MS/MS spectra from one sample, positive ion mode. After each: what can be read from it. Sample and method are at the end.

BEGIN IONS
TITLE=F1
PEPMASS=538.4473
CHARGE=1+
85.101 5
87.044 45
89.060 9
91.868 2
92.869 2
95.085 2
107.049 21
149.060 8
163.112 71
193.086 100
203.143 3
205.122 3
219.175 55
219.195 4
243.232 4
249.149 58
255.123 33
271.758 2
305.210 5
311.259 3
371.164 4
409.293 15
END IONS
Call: Likely formula C32H56O5 ([M+NH4]+, ion C32H60NO5+). Likely class: Fatty Acyls. tR 450 s.
Chance of each structure for C32H56O5 [M+NH4]+: CCCCCCCCCCCOCCOCCOC(=O)CCc1cc(C(C)(C)C)c(O)c(C(C)(C)C)c1 (in silico): 17% | none of these: 83%
Fragment ions: 85.101 C6H13+ | 87.044 C4H7O2+ | 107.049 C7H7O+ | 149.060 C9H9O2+ | 163.112 C11H15O+ | 193.086 C11H13O3+ | 219.175 C15H23O+ | 219.195 C12H27O3+ | 249.149 C15H21O3+ | 255.123 C13H19O5+ | 409.293 C24H41O5+

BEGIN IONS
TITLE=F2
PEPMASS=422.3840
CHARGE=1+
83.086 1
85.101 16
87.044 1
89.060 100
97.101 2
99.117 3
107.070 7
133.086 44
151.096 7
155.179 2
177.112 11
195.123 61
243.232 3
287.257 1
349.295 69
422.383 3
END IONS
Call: Likely formula C23H48O5 ([M+NH4]+, ion C23H52NO5+). Likely class: Organooxygen compounds. tR 408 s.
Chance of each structure for C23H48O5 [M+NH4]+: 2-[2-[2-(2-pentadecoxyethoxy)ethoxy]ethoxy]ethanol, CCCCCCCCCCCCCCCOCCOCCOCCOCCO: 52% | none of these: 48%
Fragment ions: 85.101 C6H13+ | 107.070 C4H11O3+ | 151.096 C6H15O4+ | 195.123 C8H19O5+ | 349.295 C19H41O5+ (loss of C4H11N) | 422.383 C23H52NO5+ (precursor)

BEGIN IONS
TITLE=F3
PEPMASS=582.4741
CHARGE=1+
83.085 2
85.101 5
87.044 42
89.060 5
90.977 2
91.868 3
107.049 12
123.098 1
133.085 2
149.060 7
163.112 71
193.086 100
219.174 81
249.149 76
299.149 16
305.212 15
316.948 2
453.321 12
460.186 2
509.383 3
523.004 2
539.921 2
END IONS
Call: Likely formula C34H60O6 ([M+NH4]+, ion C34H64NO6+). Likely class: Fatty Acyls. tR 444 s.
Chance of each structure for C34H60O6 [M+NH4]+: CCCCCCCCCCCOCCOCCOCCOC(=O)CCc1cc(C(C)(C)C)c(O)c(C(C)(C)C)c1 (in silico): 15% | none of these: 85%
Fragment ions: 85.101 C6H13+ | 87.044 C4H7O2+ | 107.049 C7H7O+ | 149.060 C9H9O2+ | 163.112 C11H15O+ | 193.086 C11H13O3+ | 219.174 C15H23O+ | 249.149 C15H21O3+ | 299.149 C15H23O6+ | 305.212 C19H29O3+ | 453.321 C26H45O6+

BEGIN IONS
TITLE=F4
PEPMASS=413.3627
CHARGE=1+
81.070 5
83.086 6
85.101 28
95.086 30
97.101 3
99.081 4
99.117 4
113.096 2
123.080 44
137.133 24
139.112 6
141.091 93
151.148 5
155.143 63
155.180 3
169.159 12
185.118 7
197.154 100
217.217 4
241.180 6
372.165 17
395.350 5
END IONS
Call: Likely formula C25H48O4 ([M+H]+, ion C25H49O4+). tR 436 s.
Fragment ions: 81.070 C6H9+ | 83.086 C6H11+ | 85.101 C6H13+ | 95.086 C7H11+ | 99.081 C6H11O+ | 137.133 C10H17+ | 139.112 C9H15O+ | 141.091 C8H13O2+ | 151.148 C11H19+ | 155.143 C10H19O+ | 169.159 C11H21O+ | 185.118 C10H17O3+ | 197.154 C12H21O2+ | 241.180 C14H25O3+

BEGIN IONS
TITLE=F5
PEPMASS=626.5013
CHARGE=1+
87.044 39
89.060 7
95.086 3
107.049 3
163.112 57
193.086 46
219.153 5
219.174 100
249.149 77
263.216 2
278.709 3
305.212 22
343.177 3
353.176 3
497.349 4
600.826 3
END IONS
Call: Likely formula C36H64O7 ([M+NH4]+, ion C36H68NO7+). tR 441 s.
Chance of each structure for C36H64O7 [M+NH4]+: CCCCCCCCCCCOCCOCCOCCOCCOC(=O)CCc1cc(C(C)(C)C)c(O)c(C(C)(C)C)c1 (in silico): 15% | none of these: 85%
Fragment ions: 87.044 C4H7O2+ | 163.112 C11H15O+ | 193.086 C11H13O3+ | 219.174 C15H23O+ | 249.149 C15H21O3+ | 305.212 C19H29O3+ | 497.349 C28H49O7+

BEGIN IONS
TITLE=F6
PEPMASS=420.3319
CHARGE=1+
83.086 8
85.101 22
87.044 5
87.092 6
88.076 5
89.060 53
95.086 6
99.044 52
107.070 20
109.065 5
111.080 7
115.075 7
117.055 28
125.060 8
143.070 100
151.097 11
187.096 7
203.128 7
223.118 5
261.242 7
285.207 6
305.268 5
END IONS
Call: Likely formula C22H42O6 ([M+NH4]+, ion C22H46NO6+). tR 378 s.
Fragment ions: 83.086 C6H11+ | 85.101 C6H13+ | 87.044 C4H7O2+ | 95.086 C7H11+ | 99.044 C5H7O2+ | 107.070 C4H11O3+ | 109.065 C7H9O+ | 111.080 C7H11O+ | 115.075 C6H11O2+ | 117.055 C5H9O3+ | 125.060 C7H9O2+ | 143.070 C7H11O3+ | 151.097 C6H15O4+ | 187.096 C9H15O4+ | 203.128 C10H19O4+ | 223.118 C9H19O6+ | 261.242 C15H33O3+ | 305.268 C17H37O4+

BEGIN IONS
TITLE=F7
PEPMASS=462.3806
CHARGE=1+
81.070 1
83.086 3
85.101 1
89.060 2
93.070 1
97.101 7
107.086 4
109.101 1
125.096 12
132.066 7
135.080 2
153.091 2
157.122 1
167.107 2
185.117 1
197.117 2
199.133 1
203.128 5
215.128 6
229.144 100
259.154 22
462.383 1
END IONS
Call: Likely formula C25H48O6 ([M+NH4]+, ion C25H52NO6+). Likely class: Fatty Acyls. tR 410 s.
Fragment ions: 97.101 C7H13+ | 125.096 C8H13O+ | 203.128 C10H19O4+ | 215.128 C11H19O4+ | 229.144 C12H21O4+ | 462.383 C25H52NO6+ (precursor)

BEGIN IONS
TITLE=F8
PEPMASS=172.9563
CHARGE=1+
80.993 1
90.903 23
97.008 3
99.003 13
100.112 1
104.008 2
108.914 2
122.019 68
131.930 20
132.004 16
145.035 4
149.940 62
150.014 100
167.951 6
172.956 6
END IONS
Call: Not annotated. tR 488 s.

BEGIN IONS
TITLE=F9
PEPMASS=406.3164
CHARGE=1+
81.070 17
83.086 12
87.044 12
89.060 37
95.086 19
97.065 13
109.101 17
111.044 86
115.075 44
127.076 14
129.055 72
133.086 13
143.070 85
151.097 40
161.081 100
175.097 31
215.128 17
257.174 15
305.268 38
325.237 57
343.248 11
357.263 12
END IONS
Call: Likely formula C21H40O6 ([M+NH4]+, ion C21H44NO6+). tR 376 s.
Fragment ions: 81.070 C6H9+ | 83.086 C6H11+ | 87.044 C4H7O2+ | 95.086 C7H11+ | 97.065 C6H9O+ | 109.101 C8H13+ | 111.044 C6H7O2+ | 115.075 C6H11O2+ | 127.076 C7H11O2+ | 129.055 C6H9O3+ | 143.070 C7H11O3+ | 151.097 C6H15O4+ | 161.081 C7H13O4+ | 175.097 C8H15O4+ | 215.128 C11H19O4+ | 305.268 C17H37O4+ | 325.237 C19H33O4+ (loss of C2H11NO2) | 343.248 C19H35O5+ (loss of C2H9NO) | 357.263 C20H37O5+ (loss of CH7NO)

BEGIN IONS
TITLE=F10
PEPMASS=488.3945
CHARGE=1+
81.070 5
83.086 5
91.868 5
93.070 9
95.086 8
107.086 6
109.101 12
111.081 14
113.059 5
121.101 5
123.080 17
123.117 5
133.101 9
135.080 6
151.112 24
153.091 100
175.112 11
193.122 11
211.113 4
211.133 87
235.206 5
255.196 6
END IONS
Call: Likely formula C27H50O6 ([M+NH4]+, ion C27H54NO6+). tR 431 s.
Fragment ions: 81.070 C6H9+ | 83.086 C6H11+ | 93.070 C7H9+ | 95.086 C7H11+ | 107.086 C8H11+ | 109.101 C8H13+ | 111.081 C7H11O+ | 113.059 C6H9O2+ | 123.117 C9H15+ | 133.101 C10H13+ | 135.080 C9H11O+ | 151.112 C10H15O+ | 153.091 C9H13O2+ | 175.112 C12H15O+ | 193.122 C12H17O2+ | 211.113 C15H15O+ | 211.133 C12H19O3+ | 235.206 C16H27O+ | 255.196 C15H27O3+

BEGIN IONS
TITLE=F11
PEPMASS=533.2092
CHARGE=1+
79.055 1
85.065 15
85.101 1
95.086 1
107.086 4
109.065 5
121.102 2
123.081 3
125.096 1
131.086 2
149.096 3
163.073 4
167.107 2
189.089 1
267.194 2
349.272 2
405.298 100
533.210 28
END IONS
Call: Unknown. tR 439 s.

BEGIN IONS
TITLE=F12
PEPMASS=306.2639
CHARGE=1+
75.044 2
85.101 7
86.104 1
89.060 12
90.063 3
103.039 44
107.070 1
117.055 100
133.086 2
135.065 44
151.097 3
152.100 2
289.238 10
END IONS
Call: Likely formula C16H32O4 ([M+NH4]+, ion C16H36NO4+). tR 382 s.
Fragment ions: 85.101 C6H13+ | 103.039 C4H7O3+ | 117.055 C5H9O3+ | 135.065 C5H11O4+ | 289.238 C16H33O4+ (loss of NH3)

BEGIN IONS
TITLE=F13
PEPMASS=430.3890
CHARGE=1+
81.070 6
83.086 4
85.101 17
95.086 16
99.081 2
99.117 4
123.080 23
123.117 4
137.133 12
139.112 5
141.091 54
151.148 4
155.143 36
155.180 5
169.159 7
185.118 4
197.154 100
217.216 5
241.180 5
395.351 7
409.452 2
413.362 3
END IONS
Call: Composition C25H52NO4+; not identified further. tR 436 s.
Fragment ions: 81.070 C6H9+ | 83.086 C6H11+ | 85.101 C6H13+ | 95.086 C7H11+ | 99.117 C7H15+ | 137.133 C10H17+ | 139.112 C9H15O+ | 141.091 C8H13O2+ | 155.143 C10H19O+ | 155.180 C11H23+ | 169.159 C11H21O+ | 185.118 C10H17O3+ | 197.154 C12H21O2+ | 217.216 C13H29O2+ | 395.351 C25H47O3+ (loss of H2O + NH3)

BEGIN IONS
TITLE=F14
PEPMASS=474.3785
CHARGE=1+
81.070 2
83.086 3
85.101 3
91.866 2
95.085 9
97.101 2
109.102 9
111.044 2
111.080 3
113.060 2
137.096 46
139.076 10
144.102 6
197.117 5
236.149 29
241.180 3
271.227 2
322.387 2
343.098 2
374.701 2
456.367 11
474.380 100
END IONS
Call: Fragments are those of a lyso-DGTS or lyso-DGTA betaine lipid. Mass fits LDGTS 16:0, C26H51NO6, as [M+H]+. tR 419 s.
Fragment ions: 81.070 C6H9+ | 83.086 C6H11+ | 85.101 C6H13+ | 95.085 C7H11+ | 97.101 C7H13+ | 109.102 C8H13+ | 111.044 C6H7O2+ | 111.080 C7H11O+ | 113.060 C6H9O2+ | 137.096 C9H13O+ | 139.076 C8H11O2+ | 144.102 C7H14NO2+ | 197.117 C11H17O3+ | 236.149 C10H22NO5+ | 241.180 C14H25O3+ | 271.227 C16H31O3+ | 456.367 C26H50NO5+ (loss of H2O) | 474.380 C26H52NO6+ (precursor)

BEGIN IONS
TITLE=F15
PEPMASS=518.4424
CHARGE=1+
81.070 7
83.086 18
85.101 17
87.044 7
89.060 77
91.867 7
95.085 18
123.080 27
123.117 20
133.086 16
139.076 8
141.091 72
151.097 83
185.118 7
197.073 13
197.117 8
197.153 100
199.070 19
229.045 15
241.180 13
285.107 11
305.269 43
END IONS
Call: Likely formula C29H56O6 ([M+NH4]+, ion C29H60NO6+). tR 426 s.
Fragment ions: 81.070 C6H9+ | 83.086 C6H11+ | 85.101 C6H13+ | 87.044 C4H7O2+ | 95.085 C7H11+ | 123.117 C9H15+ | 139.076 C8H11O2+ | 141.091 C8H13O2+ | 151.097 C6H15O4+ | 185.118 C10H17O3+ | 197.117 C11H17O3+ | 197.153 C12H21O2+ | 241.180 C14H25O3+ | 305.269 C17H37O4+

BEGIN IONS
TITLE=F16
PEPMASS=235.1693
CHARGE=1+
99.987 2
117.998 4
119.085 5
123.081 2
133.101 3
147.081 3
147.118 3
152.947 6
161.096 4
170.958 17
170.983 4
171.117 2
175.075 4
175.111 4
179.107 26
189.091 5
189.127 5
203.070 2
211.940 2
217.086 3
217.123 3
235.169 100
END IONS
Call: Composition C15H23O2+; not identified further. tR 494 s.
Chance of each structure for C15H22O2 [M+H]+: Petasol, C=C(C)C1CC2(C)C(=CC1=O)CCC(O)C2C: 31% | Hydroxyisopatchoulenone, C=C(C)C1CCC(C)C2CC(=O)C(C)=C2C1O: 5% | none of these: 64%
Fragment ions: 119.085 C9H11+ | 133.101 C10H13+ | 147.081 C10H11O+ (loss of C5H12O) | 147.118 C11H15+ (loss of C4H8O2) | 161.096 C11H13O+ (loss of C4H10O) | 171.117 C13H15+ (loss of C2H8O2) | 175.111 C12H15O+ (loss of C3H8O) | 179.107 C11H15O2+ (loss of C4H8) | 189.127 C13H17O+ (loss of C2H6O) | 235.169 C15H23O2+ (precursor)

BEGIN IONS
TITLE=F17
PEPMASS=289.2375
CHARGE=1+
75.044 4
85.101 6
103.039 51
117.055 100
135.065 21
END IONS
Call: Likely formula C16H32O4 ([M+H]+, ion C16H33O4+). tR 381 s.
Fragment ions: 85.101 C6H13+ | 103.039 C4H7O3+ | 117.055 C5H9O3+ | 135.065 C5H11O4+

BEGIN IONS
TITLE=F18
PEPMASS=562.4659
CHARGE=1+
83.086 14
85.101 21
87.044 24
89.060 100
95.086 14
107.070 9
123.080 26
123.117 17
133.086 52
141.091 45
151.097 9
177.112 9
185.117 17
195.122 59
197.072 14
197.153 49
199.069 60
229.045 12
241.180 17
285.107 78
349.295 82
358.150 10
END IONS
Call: Composition C31H64NO7+; not identified further. tR 421 s.
Fragment ions: 83.086 C6H11+ | 85.101 C6H13+ | 87.044 C4H7O2+ | 95.086 C7H11+ | 107.070 C4H11O3+ | 123.117 C9H15+ | 141.091 C8H13O2+ | 151.097 C6H15O4+ | 185.117 C10H17O3+ | 195.122 C8H19O5+ | 197.153 C12H21O2+ | 241.180 C14H25O3+ | 349.295 C19H41O5+

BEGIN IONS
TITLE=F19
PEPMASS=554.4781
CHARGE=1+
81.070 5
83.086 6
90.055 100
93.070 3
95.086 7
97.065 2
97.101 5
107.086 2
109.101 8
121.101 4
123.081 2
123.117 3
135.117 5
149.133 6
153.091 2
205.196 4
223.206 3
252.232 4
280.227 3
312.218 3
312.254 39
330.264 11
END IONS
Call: Composition C33H64NO5+; not identified further. Likely class: Carboxylic acids and derivatives. tR 396 s.
Fragment ions: 81.070 C6H9+ | 83.086 C6H11+ | 90.055 C3H8NO2+ | 95.086 C7H11+ | 97.101 C7H13+ | 109.101 C8H13+ | 135.117 C10H15+ | 149.133 C11H17+ | 252.232 C16H30NO+ | 312.254 C18H34NO3+ | 330.264 C18H36NO4+

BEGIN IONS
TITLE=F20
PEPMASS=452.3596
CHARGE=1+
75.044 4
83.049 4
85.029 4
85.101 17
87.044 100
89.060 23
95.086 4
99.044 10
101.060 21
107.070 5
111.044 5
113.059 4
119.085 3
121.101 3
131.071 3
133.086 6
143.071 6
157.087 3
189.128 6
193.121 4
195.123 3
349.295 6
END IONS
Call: Likely formula C23H46O7 ([M+NH4]+, ion C23H50NO7+). tR 381 s.
Chance of each structure for C23H46O7 [M+NH4]+: CCCCCCCCCCCOCCOCCOCCOCCOCCC(=O)OC (in silico): 16% | none of these: 84%
Fragment ions: 85.101 C6H13+ | 87.044 C4H7O2+ | 89.060 C4H9O2+ | 95.086 C7H11+ | 99.044 C5H7O2+ | 101.060 C5H9O2+ | 107.070 C4H11O3+ | 111.044 C6H7O2+ | 133.086 C6H13O3+ | 143.071 C7H11O3+ | 189.128 C13H17O+ | 193.121 C12H17O2+ | 349.295 C19H41O5+

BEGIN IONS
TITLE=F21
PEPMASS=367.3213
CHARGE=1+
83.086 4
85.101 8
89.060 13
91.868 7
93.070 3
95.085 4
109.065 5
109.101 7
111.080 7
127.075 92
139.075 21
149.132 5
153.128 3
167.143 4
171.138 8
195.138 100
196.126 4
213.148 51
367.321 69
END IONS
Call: The ion is best explained as C23H43O3+. tR 427 s.
Fragment ions: 85.101 C6H13+ | 109.065 C7H9O+ | 109.101 C8H13+ | 111.080 C7H11O+ | 127.075 C7H11O2+ | 139.075 C8H11O2+ | 149.132 C11H17+ | 167.143 C11H19O+ | 171.138 C10H19O2+ | 195.138 C12H19O2+ | 213.148 C12H21O3+ | 367.321 C23H43O3+ (precursor)

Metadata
Source given for the study: environmental samples
Instrument: Q Exactive
Sample: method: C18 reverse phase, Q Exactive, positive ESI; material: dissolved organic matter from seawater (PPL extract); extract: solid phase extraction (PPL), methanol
Data set: Lab ETNP 2017 and 2018
Keywords: DOM, marine metabolomes
MassIVE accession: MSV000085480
